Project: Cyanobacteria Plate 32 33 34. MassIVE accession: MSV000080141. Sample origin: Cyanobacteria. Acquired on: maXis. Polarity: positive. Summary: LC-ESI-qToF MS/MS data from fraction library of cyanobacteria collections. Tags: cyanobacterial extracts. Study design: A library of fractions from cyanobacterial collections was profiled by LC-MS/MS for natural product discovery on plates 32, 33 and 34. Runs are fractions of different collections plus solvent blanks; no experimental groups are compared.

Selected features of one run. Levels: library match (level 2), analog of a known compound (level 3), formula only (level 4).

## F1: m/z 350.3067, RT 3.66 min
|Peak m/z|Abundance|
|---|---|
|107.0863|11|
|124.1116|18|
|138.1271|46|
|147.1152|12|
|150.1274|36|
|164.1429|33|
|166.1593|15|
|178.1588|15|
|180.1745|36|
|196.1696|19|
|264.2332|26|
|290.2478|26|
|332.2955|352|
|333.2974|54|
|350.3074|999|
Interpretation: C22H40NO2+; most likely C22H39NO2 as [M+H]+. No structure assigned. Confidence 0.75.
Peak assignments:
  m/z 350.3074 precursor
  m/z 332.2955 C22H38NO+
  m/z 290.2478 C19H32NO+
  m/z 264.2332 C17H30NO+
  m/z 196.1696 C12H22NO+
  m/z 180.1745 C12H22N+
  m/z 178.1588 C12H20N+
  m/z 166.1593 C11H20N+
  m/z 164.1429 C11H18N+
  m/z 150.1274 C10H16N+
  m/z 138.1271 C9H16N+
  m/z 124.1116 C8H14N+

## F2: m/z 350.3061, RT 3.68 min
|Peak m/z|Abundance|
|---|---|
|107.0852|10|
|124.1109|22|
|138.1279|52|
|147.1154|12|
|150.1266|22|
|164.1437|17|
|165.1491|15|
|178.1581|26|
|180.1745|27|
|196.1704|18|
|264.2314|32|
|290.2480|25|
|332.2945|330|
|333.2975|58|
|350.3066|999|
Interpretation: C22H40NO2+; most likely C22H39NO2 as [M+H]+. No structure assigned. Confidence 0.75.
Peak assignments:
  m/z 350.3066 precursor
  m/z 332.2945 C22H38NO+
  m/z 290.2480 C19H32NO+
  m/z 264.2314 C17H30NO+
  m/z 196.1704 C12H22NO+
  m/z 180.1745 C12H22N+
  m/z 178.1581 C12H20N+
  m/z 164.1437 C11H18N+
  m/z 150.1266 C10H16N+
  m/z 138.1279 C9H16N+
  m/z 124.1109 C8H14N+

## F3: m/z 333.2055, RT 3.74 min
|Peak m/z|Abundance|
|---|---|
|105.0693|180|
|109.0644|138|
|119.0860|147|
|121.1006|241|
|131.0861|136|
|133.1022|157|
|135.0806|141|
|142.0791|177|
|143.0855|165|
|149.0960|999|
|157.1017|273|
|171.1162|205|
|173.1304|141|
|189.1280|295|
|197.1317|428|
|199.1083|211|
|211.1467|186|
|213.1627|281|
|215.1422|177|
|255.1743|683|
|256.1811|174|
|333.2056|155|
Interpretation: Composition C20H29O4+; not identified further. Confidence 1.00.
Peak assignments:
  m/z 333.2056 precursor
  m/z 256.1811 C18H24O+•
  m/z 255.1743 C18H23O+
  m/z 215.1422 C15H19O+
  m/z 213.1627 C16H21+
  m/z 211.1467 C16H19+
  m/z 197.1317 C15H17+
  m/z 189.1280 C13H17O+
  m/z 171.1162 C13H15+
  m/z 157.1017 C12H13+
  m/z 149.0960 C10H13O+
  m/z 143.0855 C11H11+
  m/z 135.0806 C9H11O+
  m/z 131.0861 C10H11+
  m/z 121.1006 C9H13+
  m/z 119.0860 C9H11+
  m/z 109.0644 C7H9O+
  m/z 105.0693 C8H9+

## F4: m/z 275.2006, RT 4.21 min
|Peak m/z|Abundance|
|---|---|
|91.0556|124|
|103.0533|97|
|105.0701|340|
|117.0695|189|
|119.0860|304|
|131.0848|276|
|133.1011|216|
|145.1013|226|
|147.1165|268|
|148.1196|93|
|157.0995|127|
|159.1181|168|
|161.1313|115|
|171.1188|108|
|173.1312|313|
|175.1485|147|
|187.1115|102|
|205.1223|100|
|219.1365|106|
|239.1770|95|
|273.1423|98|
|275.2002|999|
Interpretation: Composition C18H27O2+; not identified further. Confidence 1.00.
Peak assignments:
  m/z 275.2002 precursor
  m/z 219.1365 C14H19O2+
  m/z 205.1223 C13H17O2+
  m/z 187.1115 C13H15O+
  m/z 175.1485 C13H19+
  m/z 173.1312 C13H17+
  m/z 161.1313 C12H17+
  m/z 147.1165 C11H15+
  m/z 145.1013 C11H13+
  m/z 133.1011 C10H13+
  m/z 131.0848 C10H11+
  m/z 119.0860 C9H11+
  m/z 117.0695 C9H9+
  m/z 105.0701 C8H9+
  m/z 103.0533 C8H7+

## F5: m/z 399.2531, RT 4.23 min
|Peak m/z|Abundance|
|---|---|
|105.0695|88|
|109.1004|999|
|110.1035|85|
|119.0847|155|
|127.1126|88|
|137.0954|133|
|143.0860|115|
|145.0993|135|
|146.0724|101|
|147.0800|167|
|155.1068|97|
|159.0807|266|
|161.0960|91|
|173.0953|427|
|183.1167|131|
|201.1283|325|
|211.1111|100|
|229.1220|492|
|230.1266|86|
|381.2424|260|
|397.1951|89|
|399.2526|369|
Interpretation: Composition C25H35O4+; not identified further. Class: Prenol lipids. Confidence 0.99.
Peak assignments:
  m/z 399.2526 precursor
  m/z 381.2424 C25H33O3+
  m/z 229.1220 C15H17O2+
  m/z 211.1111 C15H15O+
  m/z 201.1283 C14H17O+
  m/z 183.1167 C14H15+
  m/z 173.0953 C12H13O+
  m/z 161.0960 C11H13O+
  m/z 159.0807 C11H11O+
  m/z 155.1068 C9H15O2+
  m/z 147.0800 C10H11O+
  m/z 146.0724 C10H10O+•
  m/z 143.0860 C11H11+
  m/z 137.0954 C9H13O+
  m/z 127.1126 C8H15O+
  m/z 119.0847 C9H11+
  m/z 109.1004 C8H13+
  m/z 105.0695 C8H9+

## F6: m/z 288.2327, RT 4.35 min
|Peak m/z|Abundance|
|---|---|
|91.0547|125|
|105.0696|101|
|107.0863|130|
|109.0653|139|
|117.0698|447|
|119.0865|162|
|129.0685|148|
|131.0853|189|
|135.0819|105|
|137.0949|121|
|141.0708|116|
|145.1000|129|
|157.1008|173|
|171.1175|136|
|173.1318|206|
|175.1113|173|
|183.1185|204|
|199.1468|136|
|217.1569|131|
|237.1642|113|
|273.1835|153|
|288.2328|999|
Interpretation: Composition C19H30NO+; not identified further. Confidence 1.00.
Peak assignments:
  m/z 288.2328 precursor
  m/z 199.1468 C15H19+
  m/z 175.1113 C12H15O+
  m/z 173.1318 C13H17+
  m/z 171.1175 C13H15+
  m/z 157.1008 C12H13+
  m/z 145.1000 C11H13+
  m/z 141.0708 C11H9+
  m/z 137.0949 C9H13O+
  m/z 131.0853 C10H11+
  m/z 119.0865 C9H11+
  m/z 117.0698 C9H9+
  m/z 109.0653 C7H9O+
  m/z 107.0863 C8H11+
  m/z 105.0696 C8H9+
  m/z 91.0547 C7H7+

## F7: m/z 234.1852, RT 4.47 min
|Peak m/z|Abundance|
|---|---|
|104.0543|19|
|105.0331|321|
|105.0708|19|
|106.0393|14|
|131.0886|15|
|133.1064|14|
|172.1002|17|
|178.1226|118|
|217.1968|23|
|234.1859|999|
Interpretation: C15H24NO+; most likely C15H23NO as [M+H]+. No structure assigned. Class: Benzene and substituted derivatives. Confidence 0.97.
Peak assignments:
  m/z 234.1859 precursor
  m/z 178.1226 C11H16NO+
  m/z 105.0708 C8H9+
  m/z 105.0331 C7H5O+
Candidates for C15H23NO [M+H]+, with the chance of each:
  N,N-dibutylbenzamide, CCCCN(CCCC)C(=O)c1ccccc1 0.51
  none of these 0.49

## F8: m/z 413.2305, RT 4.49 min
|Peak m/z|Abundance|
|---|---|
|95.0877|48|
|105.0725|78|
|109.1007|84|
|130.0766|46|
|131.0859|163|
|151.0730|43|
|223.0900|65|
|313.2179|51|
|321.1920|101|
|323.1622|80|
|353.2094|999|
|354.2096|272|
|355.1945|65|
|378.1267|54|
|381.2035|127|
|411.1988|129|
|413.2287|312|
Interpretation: C23H34NaO5+; most likely C23H34O5 as [M+Na]+. No structure assigned. Confidence 0.92.
Peak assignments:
  m/z 413.2287 precursor
  m/z 381.2035 C22H30NaO4+
  m/z 353.2094 C21H30NaO3+
  m/z 313.2179 C21H29O2+
  m/z 151.0730 C7H12NaO2+
  m/z 131.0859 C10H11+
  m/z 109.1007 C8H13+
Candidates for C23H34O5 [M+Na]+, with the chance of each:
  COC12CC3C(CC(OC(C)=O)C4C(C)(C)CCCC34C)C(C)C1=CC(=O)O2 0.18
  COCC1C(=O)OC2C=C(C)CC(OC(C)=O)C=C(C)CCC=C(C)CCC21 0.11
  none of these 0.71

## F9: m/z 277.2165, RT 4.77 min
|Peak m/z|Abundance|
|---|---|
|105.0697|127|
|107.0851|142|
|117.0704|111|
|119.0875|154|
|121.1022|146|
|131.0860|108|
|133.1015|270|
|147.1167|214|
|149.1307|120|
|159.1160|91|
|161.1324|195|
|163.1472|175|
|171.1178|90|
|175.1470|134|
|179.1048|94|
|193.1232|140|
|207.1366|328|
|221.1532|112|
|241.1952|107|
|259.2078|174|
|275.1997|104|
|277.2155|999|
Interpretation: Composition C18H29O2+; not identified further. Confidence 1.00.
Peak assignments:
  m/z 277.2155 precursor
  m/z 241.1952 C18H25+
  m/z 221.1532 C14H21O2+
  m/z 207.1366 C13H19O2+
  m/z 193.1232 C12H17O2+
  m/z 175.1470 C13H19+
  m/z 163.1472 C12H19+
  m/z 161.1324 C12H17+
  m/z 159.1160 C12H15+
  m/z 147.1167 C11H15+
  m/z 133.1015 C10H13+
  m/z 131.0860 C10H11+
  m/z 121.1022 C9H13+
  m/z 117.0704 C9H9+
  m/z 107.0851 C8H11+
  m/z 105.0697 C8H9+

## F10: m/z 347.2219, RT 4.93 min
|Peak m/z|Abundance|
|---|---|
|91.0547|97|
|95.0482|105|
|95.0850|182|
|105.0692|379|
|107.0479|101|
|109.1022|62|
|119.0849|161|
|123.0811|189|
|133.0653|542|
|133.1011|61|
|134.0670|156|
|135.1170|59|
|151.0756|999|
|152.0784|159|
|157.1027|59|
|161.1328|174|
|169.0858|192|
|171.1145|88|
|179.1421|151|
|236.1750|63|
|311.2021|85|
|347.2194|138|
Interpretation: Composition C21H31O4+; not identified further. Confidence 0.99.
Peak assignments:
  m/z 347.2194 precursor
  m/z 311.2021 C21H27O2+
  m/z 179.1421 C12H19O+
  m/z 169.0858 C9H13O3+
  m/z 161.1328 C12H17+
  m/z 151.0756 C9H11O2+
  m/z 135.1170 C10H15+
  m/z 133.1011 C10H13+
  m/z 133.0653 C9H9O+
  m/z 123.0811 C8H11O+
  m/z 119.0849 C9H11+
  m/z 109.1022 C8H13+
  m/z 105.0692 C8H9+
  m/z 95.0850 C7H11+
  m/z 95.0482 C6H7O+
  m/z 91.0547 C7H7+

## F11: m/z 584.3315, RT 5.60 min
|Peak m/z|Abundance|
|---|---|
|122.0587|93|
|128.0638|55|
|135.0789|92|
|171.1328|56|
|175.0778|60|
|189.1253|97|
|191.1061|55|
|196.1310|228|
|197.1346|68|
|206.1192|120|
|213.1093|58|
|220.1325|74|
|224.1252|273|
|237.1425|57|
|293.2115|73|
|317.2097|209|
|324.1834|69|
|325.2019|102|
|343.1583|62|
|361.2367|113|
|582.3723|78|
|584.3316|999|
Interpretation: Unassigned.

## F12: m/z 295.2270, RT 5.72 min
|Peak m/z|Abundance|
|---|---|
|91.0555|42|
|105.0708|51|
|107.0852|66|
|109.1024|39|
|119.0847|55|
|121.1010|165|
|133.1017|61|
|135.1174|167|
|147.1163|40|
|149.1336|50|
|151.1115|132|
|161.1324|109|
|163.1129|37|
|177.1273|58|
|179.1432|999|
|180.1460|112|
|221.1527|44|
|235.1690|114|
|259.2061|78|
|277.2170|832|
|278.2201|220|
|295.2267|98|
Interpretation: Lipid FA 18:3;O (C18H30O3, [M+H]+), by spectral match. The places of the oxygens and of any double bond are not determined. Belongs to fatty acid.
Peak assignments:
  m/z 295.2267 precursor
  m/z 277.2170 C18H29O2+
  m/z 259.2061 C18H27O+
  m/z 235.1690 C15H23O2+
  m/z 221.1527 C14H21O2+
  m/z 179.1432 C12H19O+
  m/z 177.1273 C12H17O+
  m/z 161.1324 C12H17+
  m/z 151.1115 C10H15O+
  m/z 147.1163 C11H15+
  m/z 135.1174 C10H15+
  m/z 133.1017 C10H13+
  m/z 121.1010 C9H13+
  m/z 119.0847 C9H11+
  m/z 107.0852 C8H11+
  m/z 105.0708 C8H9+

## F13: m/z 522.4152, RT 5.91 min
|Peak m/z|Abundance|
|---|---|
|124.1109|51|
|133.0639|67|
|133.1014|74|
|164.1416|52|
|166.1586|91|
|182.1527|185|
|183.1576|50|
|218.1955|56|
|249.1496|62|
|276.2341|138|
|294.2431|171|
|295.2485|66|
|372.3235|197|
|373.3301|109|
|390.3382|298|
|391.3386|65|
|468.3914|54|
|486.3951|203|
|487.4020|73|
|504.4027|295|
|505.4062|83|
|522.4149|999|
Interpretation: C31H56NO5+; most likely C31H55NO5 as [M+H]+. No structure assigned. Confidence 0.88.
Peak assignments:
  m/z 522.4149 precursor
  m/z 504.4027 C31H54NO4+
  m/z 487.4020 C31H53NO3+•
  m/z 486.3951 C31H52NO3+
  m/z 390.3382 C25H44NO2+
  m/z 373.3301 C22H45O4+
  m/z 294.2431 C18H32NO2+
  m/z 249.1496 C15H21O3+
  m/z 182.1527 C11H20NO+
  m/z 166.1586 C11H20N+
  m/z 133.1014 C10H13+
  m/z 133.0639 C9H9O+
  m/z 124.1109 C8H14N+

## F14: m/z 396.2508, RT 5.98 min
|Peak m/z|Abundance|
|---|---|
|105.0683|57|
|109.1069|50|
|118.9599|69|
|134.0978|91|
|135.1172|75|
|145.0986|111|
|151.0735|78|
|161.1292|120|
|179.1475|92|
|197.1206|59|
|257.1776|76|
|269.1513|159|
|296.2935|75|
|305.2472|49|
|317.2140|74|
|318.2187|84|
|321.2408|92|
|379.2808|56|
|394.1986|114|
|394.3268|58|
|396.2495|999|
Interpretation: Composition C23H35NNaO3+; not identified further. Another ion of the same compound would help confirm this. Confidence 0.93.
Peak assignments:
  m/z 396.2495 precursor
  m/z 318.2187 C21H29NNa+
  m/z 305.2472 C20H33O2+
  m/z 269.1513 C16H22NaO2+
  m/z 257.1776 C17H23NO+•
  m/z 197.1206 C14H15N+•
  m/z 151.0735 C7H12NaO2+
  m/z 135.1172 C10H15+

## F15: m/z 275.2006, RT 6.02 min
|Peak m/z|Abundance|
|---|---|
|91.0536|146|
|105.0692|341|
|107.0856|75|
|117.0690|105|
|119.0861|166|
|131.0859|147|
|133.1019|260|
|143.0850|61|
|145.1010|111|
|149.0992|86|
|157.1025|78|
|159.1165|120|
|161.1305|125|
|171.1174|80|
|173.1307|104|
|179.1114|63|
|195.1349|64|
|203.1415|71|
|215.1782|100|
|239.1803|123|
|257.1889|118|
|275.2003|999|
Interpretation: Composition C18H27O2+; not identified further. Confidence 1.00.
Peak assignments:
  m/z 275.2003 precursor
  m/z 257.1889 C18H25O+
  m/z 239.1803 C18H23+
  m/z 215.1782 C16H23+
  m/z 203.1415 C14H19O+
  m/z 171.1174 C13H15+
  m/z 159.1165 C12H15+
  m/z 145.1010 C11H13+
  m/z 143.0850 C11H11+
  m/z 133.1019 C10H13+
  m/z 131.0859 C10H11+
  m/z 119.0861 C9H11+
  m/z 117.0690 C9H9+
  m/z 107.0856 C8H11+
  m/z 105.0692 C8H9+
  m/z 91.0536 C7H7+

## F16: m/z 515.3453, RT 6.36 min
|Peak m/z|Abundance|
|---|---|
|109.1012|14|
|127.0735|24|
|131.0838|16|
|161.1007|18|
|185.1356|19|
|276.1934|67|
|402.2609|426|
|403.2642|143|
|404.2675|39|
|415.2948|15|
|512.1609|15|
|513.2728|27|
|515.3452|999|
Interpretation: Composition C28H48N2NaO5+; not identified further. Another ion of the same compound would help confirm this. Confidence 0.95.
Peak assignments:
  m/z 515.3452 precursor
  m/z 276.1934 C15H27NNaO2+
  m/z 127.0735 C5H12NaO2+

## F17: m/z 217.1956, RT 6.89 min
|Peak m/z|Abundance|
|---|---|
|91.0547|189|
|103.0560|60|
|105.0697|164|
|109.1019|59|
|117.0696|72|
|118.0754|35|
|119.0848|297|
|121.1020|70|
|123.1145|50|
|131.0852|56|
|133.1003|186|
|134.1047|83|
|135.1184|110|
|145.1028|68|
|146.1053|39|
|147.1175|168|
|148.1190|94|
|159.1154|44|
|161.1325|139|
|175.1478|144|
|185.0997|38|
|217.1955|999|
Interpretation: Composition C16H25+; not identified further. Confidence 1.00.
Peak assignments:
  m/z 217.1955 precursor
  m/z 175.1478 C13H19+
  m/z 161.1325 C12H17+
  m/z 147.1175 C11H15+
  m/z 133.1003 C10H13+
  m/z 131.0852 C10H11+
  m/z 121.1020 C9H13+
  m/z 119.0848 C9H11+
  m/z 117.0696 C9H9+
  m/z 109.1019 C8H13+
  m/z 105.0697 C8H9+
  m/z 91.0547 C7H7+

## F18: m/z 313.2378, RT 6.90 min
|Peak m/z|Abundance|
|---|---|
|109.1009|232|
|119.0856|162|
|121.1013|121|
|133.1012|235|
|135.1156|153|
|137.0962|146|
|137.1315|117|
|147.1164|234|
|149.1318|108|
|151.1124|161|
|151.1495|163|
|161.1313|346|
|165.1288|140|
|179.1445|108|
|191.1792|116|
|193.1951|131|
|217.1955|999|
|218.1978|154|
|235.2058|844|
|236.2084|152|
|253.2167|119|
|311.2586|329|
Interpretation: C18H33O4+; most likely C18H32O4 as [M+H]+. No structure assigned. Confidence 0.95.
Peak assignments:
  m/z 253.2167 C16H29O2+
  m/z 235.2058 C16H27O+
  m/z 217.1955 C16H25+
  m/z 193.1951 C14H25+
  m/z 191.1792 C14H23+
  m/z 161.1313 C12H17+
  m/z 151.1124 C10H15O+
  m/z 149.1318 C11H17+
  m/z 147.1164 C11H15+
  m/z 137.1315 C10H17+
  m/z 137.0962 C9H13O+
  m/z 135.1156 C10H15+
  m/z 133.1012 C10H13+
  m/z 121.1013 C9H13+
  m/z 119.0856 C9H11+
  m/z 109.1009 C8H13+
Candidates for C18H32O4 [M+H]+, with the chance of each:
  CCCCCCC=CCCCCCC(CC(=O)O)OC(C)=O (in silico) 0.07
  CCCCCCCCCCC(OC(C)=O)C1CCCC(=O)O1 0.05
  none of these 0.88

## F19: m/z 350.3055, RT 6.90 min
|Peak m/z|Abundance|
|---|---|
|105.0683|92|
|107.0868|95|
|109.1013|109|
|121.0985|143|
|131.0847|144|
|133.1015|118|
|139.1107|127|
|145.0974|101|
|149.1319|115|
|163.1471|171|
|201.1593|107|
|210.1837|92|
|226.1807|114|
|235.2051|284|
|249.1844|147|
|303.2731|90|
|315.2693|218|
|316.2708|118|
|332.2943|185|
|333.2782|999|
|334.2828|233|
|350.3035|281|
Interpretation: C22H40NO2+; most likely C22H39NO2 as [M+H]+. No structure assigned. Confidence 0.84.
Peak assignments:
  m/z 350.3035 precursor
  m/z 333.2782 C22H37O2+
  m/z 332.2943 C22H38NO+
  m/z 315.2693 C22H35O+
  m/z 249.1844 C16H25O2+
  m/z 235.2051 C16H27O+
  m/z 226.1807 C13H24NO2+
  m/z 210.1837 C13H24NO+
  m/z 163.1471 C12H19+
  m/z 149.1319 C11H17+
  m/z 139.1107 C9H15O+
  m/z 133.1015 C10H13+
  m/z 131.0847 C10H11+
  m/z 109.1013 C8H13+

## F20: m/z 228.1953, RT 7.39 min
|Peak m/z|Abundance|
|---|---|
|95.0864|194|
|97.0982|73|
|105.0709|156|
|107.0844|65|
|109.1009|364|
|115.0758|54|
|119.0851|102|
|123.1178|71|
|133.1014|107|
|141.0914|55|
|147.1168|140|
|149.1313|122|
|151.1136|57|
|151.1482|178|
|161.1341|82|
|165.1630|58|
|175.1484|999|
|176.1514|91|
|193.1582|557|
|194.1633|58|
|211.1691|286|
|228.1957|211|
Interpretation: Composition C13H26NO2+; not identified further. Class: Fatty Acyls. Confidence 1.00.
Peak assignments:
  m/z 228.1957 precursor
  m/z 211.1691 C13H23O2+
  m/z 193.1582 C13H21O+
  m/z 175.1484 C13H19+
  m/z 165.1630 C12H21+
  m/z 151.1482 C11H19+
  m/z 147.1168 C11H15+
  m/z 141.0914 C8H13O2+
  m/z 133.1014 C10H13+
  m/z 123.1178 C9H15+
  m/z 119.0851 C9H11+
  m/z 115.0758 C6H11O2+
  m/z 109.1009 C8H13+
  m/z 107.0844 C8H11+
  m/z 95.0864 C7H11+

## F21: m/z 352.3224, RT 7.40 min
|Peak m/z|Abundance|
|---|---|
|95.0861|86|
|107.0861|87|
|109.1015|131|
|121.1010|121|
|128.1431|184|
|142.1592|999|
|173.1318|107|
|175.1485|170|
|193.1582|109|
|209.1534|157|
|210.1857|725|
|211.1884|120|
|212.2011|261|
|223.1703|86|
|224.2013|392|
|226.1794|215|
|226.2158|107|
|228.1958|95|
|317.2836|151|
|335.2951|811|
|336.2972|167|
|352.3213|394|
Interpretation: C22H42NO2+; most likely C22H41NO2 as [M+H]+. No structure assigned. Confidence 0.75.
Peak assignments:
  m/z 352.3213 precursor
  m/z 335.2951 C22H39O2+
  m/z 317.2836 C22H37O+
  m/z 228.1958 C13H26NO2+
  m/z 226.2158 C14H28NO+
  m/z 226.1794 C13H24NO2+
  m/z 224.2013 C14H26NO+
  m/z 223.1703 C14H23O2+
  m/z 212.2011 C13H26NO+
  m/z 210.1857 C13H24NO+
  m/z 209.1534 C13H21O2+
  m/z 193.1582 C13H21O+
  m/z 175.1485 C13H19+
  m/z 173.1318 C13H17+
  m/z 142.1592 C9H20N+
  m/z 128.1431 C8H18N+
  m/z 121.1010 C9H13+
  m/z 109.1015 C8H13+
  m/z 107.0861 C8H11+
  m/z 95.0861 C7H11+

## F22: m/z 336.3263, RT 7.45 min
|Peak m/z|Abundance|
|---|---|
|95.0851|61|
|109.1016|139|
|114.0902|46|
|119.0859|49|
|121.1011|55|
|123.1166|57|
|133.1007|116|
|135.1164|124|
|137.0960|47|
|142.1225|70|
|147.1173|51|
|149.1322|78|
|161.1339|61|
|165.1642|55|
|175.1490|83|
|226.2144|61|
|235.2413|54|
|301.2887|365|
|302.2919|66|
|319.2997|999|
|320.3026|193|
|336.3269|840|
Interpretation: Composition C22H42NO+; not identified further. Confidence 0.92.
Peak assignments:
  m/z 336.3269 precursor
  m/z 319.2997 C22H39O+
  m/z 301.2887 C22H37+
  m/z 235.2413 C17H31+
  m/z 175.1490 C13H19+
  m/z 165.1642 C12H21+
  m/z 149.1322 C11H17+
  m/z 147.1173 C11H15+
  m/z 142.1225 C8H16NO+
  m/z 137.0960 C9H13O+
  m/z 135.1164 C10H15+
  m/z 133.1007 C10H13+
  m/z 123.1166 C9H15+
  m/z 121.1011 C9H13+
  m/z 119.0859 C9H11+
  m/z 114.0902 C6H12NO+
  m/z 109.1016 C8H13+
  m/z 95.0851 C7H11+

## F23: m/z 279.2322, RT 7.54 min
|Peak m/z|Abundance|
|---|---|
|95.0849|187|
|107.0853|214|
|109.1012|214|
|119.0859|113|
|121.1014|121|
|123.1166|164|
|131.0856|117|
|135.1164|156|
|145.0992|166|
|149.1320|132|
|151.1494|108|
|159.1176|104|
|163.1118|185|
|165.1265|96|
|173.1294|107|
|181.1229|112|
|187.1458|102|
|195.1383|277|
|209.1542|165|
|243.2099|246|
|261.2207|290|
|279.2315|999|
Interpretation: Composition C18H31O2+; not identified further. Confidence 1.00.
Peak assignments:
  m/z 279.2315 precursor
  m/z 261.2207 C18H29O+
  m/z 243.2099 C18H27+
  m/z 209.1542 C13H21O2+
  m/z 195.1383 C12H19O2+
  m/z 181.1229 C11H17O2+
  m/z 165.1265 C11H17O+
  m/z 163.1118 C11H15O+
  m/z 149.1320 C11H17+
  m/z 135.1164 C10H15+
  m/z 131.0856 C10H11+
  m/z 123.1166 C9H15+
  m/z 121.1014 C9H13+
  m/z 119.0859 C9H11+
  m/z 109.1012 C8H13+
  m/z 107.0853 C8H11+
  m/z 95.0849 C7H11+

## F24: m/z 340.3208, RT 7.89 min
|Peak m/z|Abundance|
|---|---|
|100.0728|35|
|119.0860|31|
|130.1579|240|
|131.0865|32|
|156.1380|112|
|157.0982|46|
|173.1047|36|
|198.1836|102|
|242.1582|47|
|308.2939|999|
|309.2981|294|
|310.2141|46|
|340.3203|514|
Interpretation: C21H42NO2+; most likely C21H41NO2 as [M+H]+. No structure assigned. Confidence 0.97.
Peak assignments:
  m/z 340.3203 precursor
  m/z 308.2939 C20H38NO+
  m/z 156.1380 C9H18NO+
  m/z 130.1579 C8H20N+

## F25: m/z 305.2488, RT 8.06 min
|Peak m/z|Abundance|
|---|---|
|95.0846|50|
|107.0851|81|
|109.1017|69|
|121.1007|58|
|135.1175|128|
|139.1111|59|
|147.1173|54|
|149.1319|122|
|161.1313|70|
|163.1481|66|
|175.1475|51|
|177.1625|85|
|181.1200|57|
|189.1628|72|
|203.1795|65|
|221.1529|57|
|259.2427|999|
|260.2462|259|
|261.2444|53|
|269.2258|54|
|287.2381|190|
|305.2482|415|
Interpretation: Composition C20H33O2+; not identified further. Confidence 1.00.
Peak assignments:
  m/z 305.2482 precursor
  m/z 287.2381 C20H31O+
  m/z 269.2258 C20H29+
  m/z 259.2427 C19H31+
  m/z 221.1529 C14H21O2+
  m/z 203.1795 C15H23+
  m/z 189.1628 C14H21+
  m/z 177.1625 C13H21+
  m/z 175.1475 C13H19+
  m/z 163.1481 C12H19+
  m/z 161.1313 C12H17+
  m/z 149.1319 C11H17+
  m/z 147.1173 C11H15+
  m/z 139.1111 C9H15O+
  m/z 135.1175 C10H15+
  m/z 121.1007 C9H13+
  m/z 109.1017 C8H13+
  m/z 107.0851 C8H11+
  m/z 95.0846 C7H11+
